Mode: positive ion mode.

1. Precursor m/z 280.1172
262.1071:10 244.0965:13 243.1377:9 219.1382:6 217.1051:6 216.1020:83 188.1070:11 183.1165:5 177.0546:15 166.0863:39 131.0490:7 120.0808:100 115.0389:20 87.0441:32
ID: Likely formula C14H17NO5 ([M+H]+, ion C14H18NO5+). Class: Carboxylic acids and derivatives. It comes off at 2.9 min.
Peaks:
262.1071 C14H16NO4+
244.0965 C14H14NO3+
216.1020 C13H14NO2+
188.1070 C12H14NO+
177.0546 C10H9O3+
166.0863 C9H12NO2+
131.0490 C9H7O+
120.0808 C8H10N+
115.0389 C5H7O3+
87.0441 C4H7O2+
Ranked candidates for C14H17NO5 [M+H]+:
5-[[(1S)-1-carboxy-2-phenylethyl]amino]-5-oxopentanoic acid, O=C(O)CCCC(=O)NC(Cc1ccccc1)C(=O)O: 0.14
CC(CC(=O)NC(Cc1ccccc1)C(=O)O)C(=O)O (in silico): 0.04
CC(CC(=O)O)C(=O)NC(Cc1ccccc1)C(=O)O (in silico): 0.04
not listed: 0.78

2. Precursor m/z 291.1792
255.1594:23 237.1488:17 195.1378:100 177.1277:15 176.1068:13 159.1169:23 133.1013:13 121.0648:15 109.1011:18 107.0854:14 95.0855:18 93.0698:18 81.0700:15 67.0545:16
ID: Likely formula C14H26O6 ([M+H]+, ion C14H27O6+). It comes off at 2.6 min.
Peaks:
255.1594 C14H23O4+
237.1488 C14H21O3+
195.1378 C12H19O2+
177.1277 C12H17O+
159.1169 C12H15+
133.1013 C10H13+
121.0648 C8H9O+
109.1011 C8H13+
107.0854 C8H11+
95.0855 C7H11+
93.0698 C7H9+
81.0700 C6H9+
67.0545 C5H7+

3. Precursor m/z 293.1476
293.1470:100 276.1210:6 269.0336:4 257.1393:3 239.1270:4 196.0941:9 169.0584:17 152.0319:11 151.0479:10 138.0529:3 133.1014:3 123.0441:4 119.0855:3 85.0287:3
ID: Likely formula C13H22N2O4 ([M+Na]+, ion C13H22N2NaO4+). Class: Carboxylic acids and derivatives. It comes off at 2.9 min.
Peaks:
293.1470 C13H22N2NaO4+ (precursor)
276.1210 C13H19NNaO4+
239.1270 C13H19O4+
196.0941 C8H15NNaO3+
169.0584 C5H10N2NaO3+
152.0319 C5H7NNaO3+
151.0479 C5H8N2NaO2+
138.0529 C5H9NNaO2+
133.1014 C10H13+
123.0441 C7H7O2+
119.0855 C9H11+
85.0287 C4H5O2+

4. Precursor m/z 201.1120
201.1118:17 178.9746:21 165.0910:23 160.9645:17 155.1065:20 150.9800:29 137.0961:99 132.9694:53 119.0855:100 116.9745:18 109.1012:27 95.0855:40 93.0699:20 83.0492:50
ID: Ion formula C10H17O4+; adduct and structure open. It comes off at 2.7 min.
Peaks:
201.1118 C10H17O4+ (precursor)
165.0910 C10H13O2+
155.1065 C9H15O2+
137.0961 C9H13O+
119.0855 C9H11+
109.1012 C8H13+
95.0855 C7H11+
93.0699 C7H9+
83.0492 C5H7O+

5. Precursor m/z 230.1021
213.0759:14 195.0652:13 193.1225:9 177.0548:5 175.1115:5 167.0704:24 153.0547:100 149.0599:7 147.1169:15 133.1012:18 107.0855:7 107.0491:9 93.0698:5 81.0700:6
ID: Likely formula C10H12O5 ([M+NH4]+, ion C10H16NO5+). It comes off at 2.9 min.
Peaks:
213.0759 C10H13O5+
195.0652 C10H11O4+
177.0548 C10H9O3+
167.0704 C9H11O3+
153.0547 C8H9O3+
149.0599 C9H9O2+
107.0855 C8H11+
107.0491 C7H7O+
93.0698 C7H9+
81.0700 C6H9+

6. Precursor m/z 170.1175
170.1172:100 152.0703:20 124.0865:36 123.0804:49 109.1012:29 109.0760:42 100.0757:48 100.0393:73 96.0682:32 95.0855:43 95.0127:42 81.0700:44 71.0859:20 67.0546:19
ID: Ion formula C9H16NO2+; adduct and structure open. It comes off at 2.7 min.
Peaks:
170.1172 C9H16NO2+ (precursor)
123.0804 C8H11O+
109.1012 C8H13+
100.0757 C5H10NO+
100.0393 C4H6NO2+
95.0855 C7H11+
81.0700 C6H9+
71.0859 C5H11+
67.0546 C5H7+

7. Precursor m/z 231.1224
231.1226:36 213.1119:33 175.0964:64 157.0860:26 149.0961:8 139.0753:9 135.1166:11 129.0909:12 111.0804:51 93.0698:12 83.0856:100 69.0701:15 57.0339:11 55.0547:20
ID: Likely formula C11H18O5 ([M+H]+, ion C11H19O5+). It comes off at 2.6 min.
Peaks:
231.1226 C11H19O5+ (precursor)
213.1119 C11H17O4+
175.0964 C8H15O4+
157.0860 C8H13O3+
149.0961 C10H13O+
139.0753 C8H11O2+
135.1166 C10H15+
129.0909 C7H13O2+
111.0804 C7H11O+
93.0698 C7H9+
83.0856 C6H11+
69.0701 C5H9+
57.0339 C3H5O+
55.0547 C4H7+
Ranked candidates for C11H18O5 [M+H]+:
8-(oxiran-2-ylmethoxy)-8-oxooctanoic acid, O=C(O)CCCCCCC(=O)OCC1CO1: 0.28
not listed: 0.72

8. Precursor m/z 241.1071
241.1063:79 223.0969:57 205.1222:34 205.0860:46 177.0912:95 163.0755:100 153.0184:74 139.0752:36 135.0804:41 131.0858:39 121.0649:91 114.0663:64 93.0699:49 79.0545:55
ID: Likely formula C12H16O5 ([M+H]+, ion C12H17O5+). It comes off at 2.8 min.
Peaks:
241.1063 C12H17O5+ (precursor)
223.0969 C12H15O4+
205.0860 C12H13O3+
177.0912 C11H13O2+
163.0755 C10H11O2+
153.0184 C7H5O4+
139.0752 C8H11O2+
135.0804 C9H11O+
131.0858 C10H11+
121.0649 C8H9O+
93.0699 C7H9+
79.0545 C6H7+

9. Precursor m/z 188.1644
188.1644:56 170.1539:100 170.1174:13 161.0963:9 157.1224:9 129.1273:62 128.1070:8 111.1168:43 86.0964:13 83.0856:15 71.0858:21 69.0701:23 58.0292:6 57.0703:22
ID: Likely formula C10H21NO2 ([M+H]+, ion C10H22NO2+). It comes off at 2.7 min.
Peaks:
188.1644 C10H22NO2+ (precursor)
170.1539 C10H20NO+
157.1224 C9H17O2+
129.1273 C8H17O+
128.1070 C7H14NO+
111.1168 C8H15+
86.0964 C5H12N+
83.0856 C6H11+
71.0858 C5H11+
69.0701 C5H9+
58.0292 C2H4NO+
57.0703 C4H9+

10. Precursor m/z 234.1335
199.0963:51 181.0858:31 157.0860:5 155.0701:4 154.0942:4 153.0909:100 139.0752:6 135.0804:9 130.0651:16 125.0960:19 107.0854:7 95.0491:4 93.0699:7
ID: Likely formula C10H16O5 ([M+NH4]+, ion C10H20NO5+). It comes off at 2.5 min.
Peaks:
199.0963 C10H15O4+
181.0858 C10H13O3+
157.0860 C8H13O3+
155.0701 C8H11O3+
153.0909 C9H13O2+
139.0752 C8H11O2+
135.0804 C9H11O+
125.0960 C8H13O+
107.0854 C8H11+
95.0491 C6H7O+
93.0699 C7H9+

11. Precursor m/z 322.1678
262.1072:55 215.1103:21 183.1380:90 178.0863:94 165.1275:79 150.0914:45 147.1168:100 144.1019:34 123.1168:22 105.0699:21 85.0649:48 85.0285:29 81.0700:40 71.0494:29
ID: Likely formula C14H27NO5S ([M+H]+, ion C14H28NO5S+). Class: Carboxylic acids and derivatives. It comes off at 2.9 min.
Peaks:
215.1103 C11H19O2S+
183.1380 C11H19O2+
165.1275 C11H17O+
150.0914 C9H12NO+
147.1168 C11H15+
144.1019 C7H14NO2+
123.1168 C9H15+
105.0699 C8H9+
85.0649 C5H9O+
85.0285 C4H5O2+
81.0700 C6H9+
71.0494 C4H7O+

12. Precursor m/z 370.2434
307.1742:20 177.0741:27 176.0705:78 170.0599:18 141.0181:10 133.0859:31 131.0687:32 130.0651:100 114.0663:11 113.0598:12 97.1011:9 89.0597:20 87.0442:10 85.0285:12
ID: Ion formula C16H36NO8+; adduct and structure open. This ion alone may not settle the call. It comes off at 2.5 min.
Peaks:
307.1742 C14H27O7+
176.0705 C10H10NO2+
141.0181 C6H5O4+
133.0859 C6H13O3+
130.0651 C9H8N+
113.0598 C6H9O2+
97.1011 C7H13+
89.0597 C4H9O2+
87.0442 C4H7O2+
85.0285 C4H5O2+

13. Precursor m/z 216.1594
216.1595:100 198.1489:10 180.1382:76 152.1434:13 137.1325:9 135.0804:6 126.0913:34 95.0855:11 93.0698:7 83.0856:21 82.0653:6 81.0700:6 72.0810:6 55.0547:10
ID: Ion formula C11H22NO3+; adduct and structure open. It comes off at 2.6 min.
Peaks:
216.1595 C11H22NO3+ (precursor)
198.1489 C11H20NO2+
180.1382 C11H18NO+
152.1434 C10H18N+
137.1325 C10H17+
135.0804 C9H11O+
126.0913 C7H12NO+
95.0855 C7H11+
93.0698 C7H9+
83.0856 C6H11+
82.0653 C5H8N+
81.0700 C6H9+
72.0810 C4H10N+
55.0547 C4H7+

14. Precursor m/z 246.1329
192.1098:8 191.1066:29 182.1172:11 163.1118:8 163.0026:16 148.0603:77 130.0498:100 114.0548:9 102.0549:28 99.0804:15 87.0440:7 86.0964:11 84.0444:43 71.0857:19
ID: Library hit: Glu-C6:0; C11H19NO5; [M+H]+; C(CCC)CC(=O)NC(CCC(=O)O)C(=O)O. It comes off at 2.7 min.
Peaks:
182.1172 C10H16NO2+
148.0603 C5H10NO4+
130.0498 C5H8NO3+
114.0548 C5H8NO2+
102.0549 C4H8NO2+
99.0804 C6H11O+
87.0440 C4H7O2+
86.0964 C5H12N+
84.0444 C4H6NO+
71.0857 C5H11+

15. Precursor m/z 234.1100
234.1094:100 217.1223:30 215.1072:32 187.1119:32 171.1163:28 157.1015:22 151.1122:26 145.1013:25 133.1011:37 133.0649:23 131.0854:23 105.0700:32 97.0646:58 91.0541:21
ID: Likely formula C11H17NO3 ([M+Na]+, ion C11H17NNaO3+). This ion alone may not settle the call. It comes off at 2.8 min.
Peaks:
234.1094 C11H17NNaO3+ (precursor)
151.1122 C10H15O+
145.1013 C11H13+
133.1011 C10H13+
133.0649 C9H9O+
131.0854 C10H11+
105.0700 C8H9+
97.0646 C6H9O+
91.0541 C7H7+

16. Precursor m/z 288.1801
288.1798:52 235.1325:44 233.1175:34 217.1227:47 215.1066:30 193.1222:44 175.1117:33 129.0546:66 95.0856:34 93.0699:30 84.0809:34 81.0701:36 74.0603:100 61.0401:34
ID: Ion formula C14H26NO5+; adduct and structure open. It comes off at 2.8 min.
Peaks:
288.1798 C14H26NO5+ (precursor)
235.1325 C14H19O3+
217.1227 C14H17O2+
193.1222 C12H17O2+
175.1117 C12H15O+
129.0546 C6H9O3+
95.0856 C7H11+
93.0699 C7H9+
81.0701 C6H9+

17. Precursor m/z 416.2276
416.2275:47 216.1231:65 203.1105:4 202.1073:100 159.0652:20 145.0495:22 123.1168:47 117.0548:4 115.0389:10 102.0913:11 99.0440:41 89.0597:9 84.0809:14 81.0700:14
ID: Likely formula C20H33NO8 ([M+H]+, ion C20H34NO8+). It comes off at 2.6 min.
Peaks:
416.2275 C20H34NO8+ (precursor)
216.1231 C10H18NO4+
202.1073 C9H16NO4+
159.0652 C7H11O4+
145.0495 C6H9O4+
123.1168 C9H15+
117.0548 C5H9O3+
115.0389 C5H7O3+
102.0913 C5H12NO+
99.0440 C5H7O2+
89.0597 C4H9O2+
84.0809 C5H10N+
81.0700 C6H9+

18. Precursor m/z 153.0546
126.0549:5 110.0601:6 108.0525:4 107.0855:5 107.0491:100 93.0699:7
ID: Likely formula C8H8O3 ([M+H]+, ion C8H9O3+). It comes off at 2.9 min.
Peaks:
107.0491 C7H7O+
Ranked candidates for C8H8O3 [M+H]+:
4-hydroxyphenylacetic acid, O=C(O)Cc1ccc(O)cc1: 0.05
3-Hydroxyphenylacetic acid, O=C(O)Cc1cccc(O)c1: 0.05
Phenoxyacetic acid, O=C(O)COc1ccccc1: 0.05
not listed: 0.85

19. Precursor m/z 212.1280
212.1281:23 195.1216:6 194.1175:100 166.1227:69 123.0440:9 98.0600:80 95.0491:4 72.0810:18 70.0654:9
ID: Likely formula C11H17NO3 ([M+H]+, ion C11H18NO3+). It comes off at 2.7 min.
Peaks:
212.1281 C11H18NO3+ (precursor)
194.1175 C11H16NO2+
166.1227 C10H16NO+
123.0440 C7H7O2+
98.0600 C5H8NO+
95.0491 C6H7O+
72.0810 C4H10N+
70.0654 C4H8N+

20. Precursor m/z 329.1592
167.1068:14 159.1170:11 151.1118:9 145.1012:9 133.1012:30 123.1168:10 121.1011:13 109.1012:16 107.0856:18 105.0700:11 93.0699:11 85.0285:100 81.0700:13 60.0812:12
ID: Ion formula C16H25O7+; adduct and structure open. It comes off at 2.9 min.
Peaks:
167.1068 C10H15O2+
159.1170 C12H15+
151.1118 C10H15O+
145.1012 C11H13+
133.1012 C10H13+
123.1168 C9H15+
121.1011 C9H13+
109.1012 C8H13+
107.0856 C8H11+
105.0700 C8H9+
93.0699 C7H9+
85.0285 C4H5O2+
81.0700 C6H9+

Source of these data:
Sample origin: Homo sapiens
Mass spectrometer: Q Exactive
Sample: method: C18 RP-UHPLC, positive mode, Q Exactive; material: urine; clinical group: no diabetes, overweight
Project: IIN - Seed Urine Data
Accession: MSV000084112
